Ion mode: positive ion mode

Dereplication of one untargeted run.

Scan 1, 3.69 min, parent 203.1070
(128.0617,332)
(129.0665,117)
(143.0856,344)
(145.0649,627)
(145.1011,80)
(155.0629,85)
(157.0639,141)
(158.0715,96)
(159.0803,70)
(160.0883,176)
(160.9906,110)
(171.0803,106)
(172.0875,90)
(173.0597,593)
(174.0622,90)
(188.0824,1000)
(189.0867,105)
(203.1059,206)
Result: The ion is C13H15O2+. Estimated probability 1.00.
Annotated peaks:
128.0617: C10H8+•
143.0856: C11H11+ (loss of C2H4O2)
145.0649: C10H9O+ (loss of C3H6O)
145.1011: C11H13+ (loss of C2H2O2)
159.0803: C11H11O+ (loss of C2H4O)
160.0883: C11H12O+•
171.0803: C12H11O+ (loss of CH4O)
173.0597: C11H9O2+ (loss of C2H6)
188.0824: C12H12O2+•
203.1059: precursor

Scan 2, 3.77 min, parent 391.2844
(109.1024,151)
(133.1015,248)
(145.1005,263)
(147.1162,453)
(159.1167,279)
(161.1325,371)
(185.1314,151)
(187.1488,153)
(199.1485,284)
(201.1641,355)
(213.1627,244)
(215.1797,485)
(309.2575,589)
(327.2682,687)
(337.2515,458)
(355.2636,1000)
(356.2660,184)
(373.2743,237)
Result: 12-Ketolithocholic acid, C24H38O4, [M+H]+, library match (level 2). SMILES CC(CCC(=O)O)C1CCC2C3CCC4CC(O)CCC4(C)C3CC(=O)C12C.
Annotated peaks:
133.1015: C10H13+
145.1005: C11H13+
147.1162: C11H15+
159.1167: C12H15+
161.1325: C12H17+
187.1488: C14H19+
199.1485: C15H19+
201.1641: C15H21+
215.1797: C16H23+
309.2575: C23H33+ (loss of CH6O4)
327.2682: C23H35O+ (loss of CH2O2 + H2O)
355.2636: C24H35O2+ (loss of 2 H2O)
373.2743: C24H37O3+ (loss of H2O)

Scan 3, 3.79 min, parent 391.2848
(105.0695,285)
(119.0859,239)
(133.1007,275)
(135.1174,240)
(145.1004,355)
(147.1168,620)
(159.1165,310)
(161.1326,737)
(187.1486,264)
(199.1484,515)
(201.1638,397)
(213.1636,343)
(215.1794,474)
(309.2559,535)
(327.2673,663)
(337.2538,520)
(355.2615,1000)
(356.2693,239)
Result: Level 2: 12-Ketolithocholic acid | C24H38O4 | [M+H]+ | C12CCC3C(CC(=O)C4(C)C(C(C)CCC(=O)O)CCC34)C1(C)CCC(O)C2.
Annotated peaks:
105.0695: C8H9+
119.0859: C9H11+
133.1007: C10H13+
135.1174: C10H15+
145.1004: C11H13+
147.1168: C11H15+
159.1165: C12H15+
161.1326: C12H17+
187.1486: C14H19+
199.1484: C15H19+
201.1638: C15H21+
213.1636: C16H21+
215.1794: C16H23+
337.2538: C24H33O+ (loss of 3 H2O)

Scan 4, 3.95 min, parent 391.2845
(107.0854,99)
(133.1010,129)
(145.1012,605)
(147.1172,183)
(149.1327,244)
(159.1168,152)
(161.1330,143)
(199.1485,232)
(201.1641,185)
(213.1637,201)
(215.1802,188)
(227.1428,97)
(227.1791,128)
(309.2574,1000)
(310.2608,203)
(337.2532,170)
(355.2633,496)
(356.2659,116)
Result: Neutral formula C24H38O4 ([M+H]+); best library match 12-Ketolithocholic acid, SMILES CC(CCC(=O)O)C1CCC2C3CCC4CC(O)CCC4(C)C3CC(=O)C12C.
Annotated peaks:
107.0854: C8H11+
133.1010: C10H13+
145.1012: C11H13+
147.1172: C11H15+
149.1327: C11H17+
159.1168: C12H15+
161.1330: C12H17+
199.1485: C15H19+
201.1641: C15H21+
213.1637: C16H21+
215.1802: C16H23+
227.1791: C17H23+
309.2574: C23H33+ (loss of CH6O4)
337.2532: C24H33O+ (loss of 3 H2O)
355.2633: C24H35O2+ (loss of 2 H2O)

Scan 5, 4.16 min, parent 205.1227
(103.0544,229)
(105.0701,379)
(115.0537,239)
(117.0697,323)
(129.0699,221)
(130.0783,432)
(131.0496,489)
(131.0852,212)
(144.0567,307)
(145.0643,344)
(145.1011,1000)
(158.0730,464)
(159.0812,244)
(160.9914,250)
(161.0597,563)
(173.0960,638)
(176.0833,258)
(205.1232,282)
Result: The ion is C13H17O2+. Estimated probability 0.98.
Annotated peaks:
103.0544: C8H7+
105.0701: C8H9+
115.0537: C9H7+ (loss of C4H10O2)
117.0697: C9H9+ (loss of C4H8O2)
129.0699: C10H9+ (loss of C3H8O2)
130.0783: C10H10+•
131.0496: C9H7O+ (loss of C4H10O)
131.0852: C10H11+ (loss of C3H6O2)
144.0567: C10H8O+•
145.0643: C10H9O+ (loss of C3H8O)
145.1011: C11H13+ (loss of C2H4O2)
158.0730: C11H10O+•
159.0812: C11H11O+ (loss of C2H6O)
161.0597: C10H9O2+ (loss of C3H8)
173.0960: C12H13O+ (loss of CH4O)
176.0833: C11H12O2+•
205.1232: precursor

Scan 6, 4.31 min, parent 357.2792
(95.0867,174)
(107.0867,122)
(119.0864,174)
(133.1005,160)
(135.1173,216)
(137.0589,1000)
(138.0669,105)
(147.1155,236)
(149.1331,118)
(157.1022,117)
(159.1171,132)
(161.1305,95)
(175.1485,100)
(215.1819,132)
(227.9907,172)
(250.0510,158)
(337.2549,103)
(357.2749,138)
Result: The ion is C24H37O2+. May be an in-source fragment. Estimated probability 0.92.
Annotated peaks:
119.0864: C9H11+
133.1005: C10H13+
135.1173: C10H15+
137.0589: C8H9O2+
138.0669: C8H10O2+•
149.1331: C11H17+
157.1022: C12H13+
159.1171: C12H15+
175.1485: C13H19+

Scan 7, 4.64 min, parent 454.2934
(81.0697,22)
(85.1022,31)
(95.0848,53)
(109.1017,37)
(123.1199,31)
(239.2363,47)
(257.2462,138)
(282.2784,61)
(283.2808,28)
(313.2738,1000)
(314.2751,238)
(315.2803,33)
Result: LPE 16:0, C21H44NO7P, [M+H]+; lysophosphatidylethanolamine by its class-specific fragments. Branching and the place of the chain on the backbone are not determined.
Annotated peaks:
95.0848: C7H11+
239.2363: C16H31O+
313.2738: C19H37O3+

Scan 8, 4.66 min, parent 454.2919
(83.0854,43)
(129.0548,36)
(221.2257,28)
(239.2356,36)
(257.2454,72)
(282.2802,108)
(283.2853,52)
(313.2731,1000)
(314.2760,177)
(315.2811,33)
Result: Fragments are those of a lysophosphatidylethanolamine. Mass fits LPE 16:0, C21H44NO7P, as [M+H]+. The spectrum gives chain length, not branching or attachment site.
Annotated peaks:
83.0854: C6H11+
282.2802: C18H36NO+
313.2731: C19H37O3+

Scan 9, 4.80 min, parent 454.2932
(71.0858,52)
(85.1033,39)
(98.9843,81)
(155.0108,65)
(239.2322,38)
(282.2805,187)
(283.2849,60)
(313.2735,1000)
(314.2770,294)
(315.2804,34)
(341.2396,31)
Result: Fragments are those of a lysophosphatidylethanolamine. Mass fits LPE 16:0, C21H44NO7P, as [M+H]+. Branching and the place of the chain on the backbone are not determined.
Annotated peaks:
71.0858: C5H11+
98.9843: H4O4P+
155.0108: C3H8O5P+
313.2735: C19H37O3+

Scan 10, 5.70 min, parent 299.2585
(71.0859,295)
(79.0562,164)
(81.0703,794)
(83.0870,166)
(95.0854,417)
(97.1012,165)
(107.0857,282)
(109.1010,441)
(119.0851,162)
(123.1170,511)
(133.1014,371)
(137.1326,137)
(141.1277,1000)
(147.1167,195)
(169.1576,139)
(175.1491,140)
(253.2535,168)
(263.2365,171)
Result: The ion is C18H35O3+. Estimated probability 1.00.
Annotated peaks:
71.0859: C5H11+
81.0703: C6H9+
95.0854: C7H11+
97.1012: C7H13+
107.0857: C8H11+
109.1010: C8H13+
119.0851: C9H11+
123.1170: C9H15+
133.1014: C10H13+
137.1326: C10H17+
141.1277: C9H17O+
147.1167: C11H15+
253.2535: C17H33O+ (loss of CH2O2)
263.2365: C18H31O+ (loss of 2 H2O)

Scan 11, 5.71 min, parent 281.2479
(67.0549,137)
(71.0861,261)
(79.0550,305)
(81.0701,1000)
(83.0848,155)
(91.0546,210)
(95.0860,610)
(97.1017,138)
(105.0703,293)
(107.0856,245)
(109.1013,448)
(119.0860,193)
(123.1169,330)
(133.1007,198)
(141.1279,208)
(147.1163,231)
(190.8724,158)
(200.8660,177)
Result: The ion is C18H33O2+. Estimated probability 1.00.
Annotated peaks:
67.0549: C5H7+
71.0861: C5H11+
79.0550: C6H7+
81.0701: C6H9+
83.0848: C6H11+
91.0546: C7H7+
95.0860: C7H11+
97.1017: C7H13+
105.0703: C8H9+
107.0856: C8H11+
109.1013: C8H13+
119.0860: C9H11+
123.1169: C9H15+
133.1007: C10H13+
141.1279: C9H17O+
147.1163: C11H15+

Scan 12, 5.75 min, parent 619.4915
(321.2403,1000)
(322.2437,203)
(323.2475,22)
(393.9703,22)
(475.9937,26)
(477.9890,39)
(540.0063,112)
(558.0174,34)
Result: The ion is C36H68NaO6+. Estimated probability 0.90.
Annotated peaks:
321.2403: C18H34NaO3+

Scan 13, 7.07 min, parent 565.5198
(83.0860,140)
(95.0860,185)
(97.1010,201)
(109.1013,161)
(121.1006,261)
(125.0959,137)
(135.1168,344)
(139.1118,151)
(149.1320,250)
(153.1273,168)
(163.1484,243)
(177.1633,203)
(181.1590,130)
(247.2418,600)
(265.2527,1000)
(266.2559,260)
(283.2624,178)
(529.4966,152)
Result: The ion is C36H69O4+. Estimated probability 1.00.
Annotated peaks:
83.0860: C6H11+
95.0860: C7H11+
97.1010: C7H13+
109.1013: C8H13+
121.1006: C9H13+
125.0959: C8H13O+
135.1168: C10H15+
139.1118: C9H15O+
149.1320: C11H17+
153.1273: C10H17O+
163.1484: C12H19+
177.1633: C13H21+
181.1590: C12H21O+
247.2418: C18H31+
265.2527: C18H33O+

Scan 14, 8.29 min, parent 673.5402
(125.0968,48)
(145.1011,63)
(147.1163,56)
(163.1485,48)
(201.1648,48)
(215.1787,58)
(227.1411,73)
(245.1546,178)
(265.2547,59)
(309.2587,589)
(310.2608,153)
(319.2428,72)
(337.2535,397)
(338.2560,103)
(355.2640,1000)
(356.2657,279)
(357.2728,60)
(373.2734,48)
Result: Likely formula C42H72O6 ([M+H]+, ion C42H73O6+). Estimated probability 0.96.
Ranked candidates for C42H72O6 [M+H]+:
CCCCCCC(O)CCCCCCCCCCC(=O)OC1CCC2(C)C(CCC3C2CC(=O)C2(C)C(C(C)CCC(=O)O)CCC32)C1 (in silico): 0.09
CCCCCCCCC=CCCCCCCCC(=O)OC1CCC2(C)C(C1)CC(O)C1C2CC(O)C2(C)C(C(C)CCC(=O)O)CCC12: 0.07
none of these: 0.84
Annotated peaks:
125.0968: C8H13O+
145.1011: C11H13+
147.1163: C11H15+
163.1485: C12H19+
201.1648: C15H21+
215.1787: C16H23+
245.1546: C16H21O2+
309.2587: C23H33+
319.2428: C24H31+
337.2535: C24H33O+
355.2640: C24H35O2+
373.2734: C24H37O3+

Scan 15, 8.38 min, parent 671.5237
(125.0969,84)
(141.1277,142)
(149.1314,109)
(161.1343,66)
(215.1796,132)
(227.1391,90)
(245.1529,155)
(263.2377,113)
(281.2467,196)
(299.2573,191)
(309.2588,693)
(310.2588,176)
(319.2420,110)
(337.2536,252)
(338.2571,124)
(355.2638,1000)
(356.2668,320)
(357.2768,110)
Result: Likely formula C42H70O6 ([M+H]+, ion C42H71O6+). Likely class: Steroids and steroid derivatives. Estimated probability 0.92.
Annotated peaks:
125.0969: C8H13O+
141.1277: C9H17O+
215.1796: C16H23+
245.1529: C16H21O2+
263.2377: C18H31O+
309.2588: C23H33+
319.2420: C24H31+
337.2536: C24H33O+
355.2638: C24H35O2+

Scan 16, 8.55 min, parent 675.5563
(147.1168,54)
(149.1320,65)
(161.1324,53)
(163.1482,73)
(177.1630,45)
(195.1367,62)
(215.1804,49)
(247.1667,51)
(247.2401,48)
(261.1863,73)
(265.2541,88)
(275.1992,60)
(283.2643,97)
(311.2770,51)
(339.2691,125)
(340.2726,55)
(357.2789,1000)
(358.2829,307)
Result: The ion is C42H75O6+. Estimated probability 0.90.
Annotated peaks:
147.1168: C11H15+
149.1320: C11H17+
161.1324: C12H17+
163.1482: C12H19+
177.1630: C13H21+
215.1804: C16H23+
283.2643: C18H35O2+
339.2691: C24H35O+
357.2789: C24H37O2+
